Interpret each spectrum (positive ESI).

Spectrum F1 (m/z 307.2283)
79.0542 100 C6H7+
80.0584 10
81.0317 26
81.0704 58 C6H9+
83.0489 9 C5H7O+
83.0831 7
86.0962 7
91.0545 83 C7H7+
93.0697 45 C7H9+
95.0493 45 C6H7O+
95.0858 28 C7H11+
97.1014 14 C7H13+
99.0804 14 C6H11O+
105.0463 30
105.0700 31 C8H9+
107.0509 15
107.0860 31 C8H11+
115.0539 7 C9H7+
117.0715 20
119.0601 12
119.0850 36 C9H11+
121.0647 12 C8H9O+
123.0570 10
123.0837 10
129.0688 13 C10H9+
131.0840 9 C10H11+
143.0878 10
145.1033 12
147.1142 8
149.0963 7 C10H13O+
151.1138 34
161.0966 7 C11H13O+
163.1139 8
185.1305 9
276.1997 7
307.2281 14 precursor
Result: The ion is C19H31O3+. Estimated probability 1.00. Observed at 204 s.

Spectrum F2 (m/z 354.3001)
77.0381 11 C6H5+
79.0534 28 C6H7+
81.0331 33 C5H5O+
81.0700 47 C6H9+
82.0719 14
83.0490 10 C5H7O+
91.0557 24 C7H7+
93.0709 18 C7H9+
95.0850 100 C7H11+
97.0625 14
97.1017 21 C7H13+
105.0414 14
105.0682 17 C8H9+
107.0842 35 C8H11+
109.0318 10
118.9804 13
121.0970 14
123.1168 27 C9H15+
125.0960 10 C8H13O+
129.0688 18 C10H9+
131.0868 17 C10H11+
132.9807 11
134.0976 14 C9H12N+
145.0978 13
151.1203 12
159.1125 10
161.1375 11
172.1249 11
174.1009 14
277.2119 23
278.2181 18
292.2316 24
295.2424 14
335.3019 13
336.3029 15
352.3108 12
Result: The ion is C21H40NO3+. Estimated probability 0.96. Observed at 235 s.

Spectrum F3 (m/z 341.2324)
77.0371 14 C6H5+
79.0542 100 C6H7+
81.0325 22 C5H5O+
81.0698 88 C6H9+
83.0492 23 C5H7O+
83.0872 31
85.0658 37 C5H9O+
91.0552 72 C7H7+
93.0723 59
95.0493 24 C6H7O+
95.0857 89 C7H11+
97.0628 16
105.0694 53 C8H9+
107.0476 18 C7H7O+
109.0281 13 C6H5O2+
109.0991 35
111.0461 15
117.0694 11 C9H9+
119.0851 43 C9H11+
121.0645 18 C8H9O+
121.1012 14 C9H13+
131.0850 14 C10H11+
133.0648 14 C9H9O+
133.1014 31 C10H13+
135.0815 16 C9H11O+
137.0958 20 C9H13O+
143.0858 18 C11H11+
147.1198 33
149.0943 12 C10H13O+
157.1029 10
193.1229 21 C12H17O2+
263.1977 17 C17H27O2+ loss of C2H6O3
273.1843 14 C18H25O2+ loss of CH8O3
291.1909 12
292.1940 13
325.2162 13
Result: The ion is C19H33O5+. Estimated probability 0.91. Observed at 201 s.

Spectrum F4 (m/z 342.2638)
77.0386 10 C6H5+
79.0541 59 C6H7+
81.0336 18 C5H5O+
81.0694 100 C6H9+
83.0501 50 C5H7O+
83.0870 11 C6H11+
91.0548 33 C7H7+
92.0613 12
93.0703 40 C7H9+
95.0468 23
95.0851 31 C7H11+
97.1013 11 C7H13+
105.0450 14
105.0695 53 C8H9+
107.0497 26 C7H7O+
107.0843 30 C8H11+
109.0623 11
109.1013 10 C8H13+
117.0707 19 C9H9+
119.0844 16 C9H11+
121.0612 8
121.1025 11 C9H13+
123.0795 11 C8H11O+
125.0959 32 C8H13O+
129.0701 12 C10H9+
131.0852 9 C10H11+
133.1008 14 C10H13+
135.1130 9
137.1018 8
142.0759 10
151.1133 13
163.1128 13 C11H15O+
163.1459 11
173.1182 7 C9H17O3+
293.2102 61 C18H29O3+ loss of CH7NO
298.2748 17 C18H36NO2+ loss of CO2
Result: Likely formula C19H32O4 ([M+NH4]+, ion C19H36NO4+). Estimated probability 0.91. Observed at 228 s.

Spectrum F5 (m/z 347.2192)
79.0542 6 C6H7+
81.0699 13 C6H9+
82.0724 3
83.0855 2 C6H11+
91.0540 13 C7H7+
93.0677 4
95.0856 8 C7H11+
103.0254 2
105.0707 8 C8H9+
107.0520 4
107.0883 6
109.0656 2 C7H9O+
110.0669 2
117.0722 5
118.0746 2
119.0867 8 C9H11+
123.0446 2 C7H7O2+
130.0823 2
135.0485 2
139.1102 2
143.0836 6
145.0996 2
147.0750 2
149.0835 2
169.1078 2
171.0832 3
181.0974 2
181.1726 2
185.1061 2
217.9088 2
229.1559 3 C14H22NaO+
310.2464 3
318.2641 2
331.1945 2
345.2042 5
347.2192 100 precursor
Result: The ion is C19H32NaO4+. This ion alone may not settle the call. Estimated probability 0.98. Observed at 222 s.

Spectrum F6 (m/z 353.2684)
79.0544 77 C6H7+
80.0609 9
81.0339 10 C5H5O+
81.0693 100 C6H9+
82.0710 13
83.0505 10 C5H7O+
83.0874 7
91.0541 58 C7H7+
93.0698 76 C7H9+
95.0487 15 C6H7O+
95.0850 42 C7H11+
97.0661 8 C6H9O+
105.0448 19
105.0695 27 C8H9+
107.0848 30 C8H11+
109.0989 10
117.0692 20 C9H9+
119.0857 25 C9H11+
121.0999 9 C9H13+
123.0444 8 C7H7O2+
123.0822 8
131.0850 15 C10H11+
133.1005 18 C10H13+
135.1164 31 C10H15+
145.1035 15
147.1168 8 C11H15+
149.1325 15 C11H17+
159.1140 7
163.1510 7
177.1648 13 C13H21+
261.2220 27 C18H29O+ loss of C3H8O3
277.2147 7 C18H29O2+ loss of C3H8O2
294.2430 18
351.2157 6
351.2526 17
353.2713 10 precursor
Result: Likely formula C21H36O4 ([M+H]+, ion C21H37O4+). Estimated probability 0.84. Observed at 198 s.

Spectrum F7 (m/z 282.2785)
79.0559 42
81.0694 100 C6H9+
82.0741 14
83.0482 10 C5H7O+
83.0864 28 C6H11+
89.0580 15
91.0541 30 C7H7+
93.0687 14 C7H9+
95.0503 13 C6H7O+
95.0840 37 C7H11+
96.0901 15
97.0992 16
105.0706 21 C8H9+
115.0543 15
116.9766 10
119.9521 13
121.1005 23 C9H13+
125.0913 5
128.1126 15
135.0822 15
137.1313 12 C10H17+
142.1230 22 C8H16NO+
145.0186 15
149.1363 15
153.0121 10
166.0786 10
167.1395 5
183.1194 10
192.9273 15
207.9744 12
208.9366 7
221.2183 10
223.2139 9
245.2268 13
248.2403 7
255.2565 9
Result: The ion is C18H36NO+. Estimated probability 0.95. Observed at 241 s.

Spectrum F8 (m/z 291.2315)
79.0545 100 C6H7+
81.0325 20 C5H5O+
81.0689 34 C6H9+
85.0640 24 C5H9O+
91.0538 90 C7H7+
93.0706 46 C7H9+
95.0482 41 C6H7O+
95.0859 40 C7H11+
97.0636 13 C6H9O+
103.0606 12
105.0455 33
105.0708 29 C8H9+
107.0500 32 C7H7O+
107.0850 37 C8H11+
108.0536 19
109.0639 21 C7H9O+
111.0796 15 C7H11O+
115.0542 14 C9H7+
117.0713 17 C9H9+
119.0865 15 C9H11+
121.0652 23 C8H9O+
129.0694 12 C10H9+
131.0803 16
133.0654 25 C9H9O+
133.0994 34 C10H13+
143.0906 12
147.0757 10
164.1214 9
171.1189 10
176.1489 9
189.1577 9
192.1567 10
259.1741 9
273.3204 9
275.2005 13 C18H27O2+ loss of CH4
291.2356 27
Result: The ion is C19H31O2+. Estimated probability 0.99. Observed at 218 s.

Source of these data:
Source: Mus musculus
MS platform: maXis
Preparation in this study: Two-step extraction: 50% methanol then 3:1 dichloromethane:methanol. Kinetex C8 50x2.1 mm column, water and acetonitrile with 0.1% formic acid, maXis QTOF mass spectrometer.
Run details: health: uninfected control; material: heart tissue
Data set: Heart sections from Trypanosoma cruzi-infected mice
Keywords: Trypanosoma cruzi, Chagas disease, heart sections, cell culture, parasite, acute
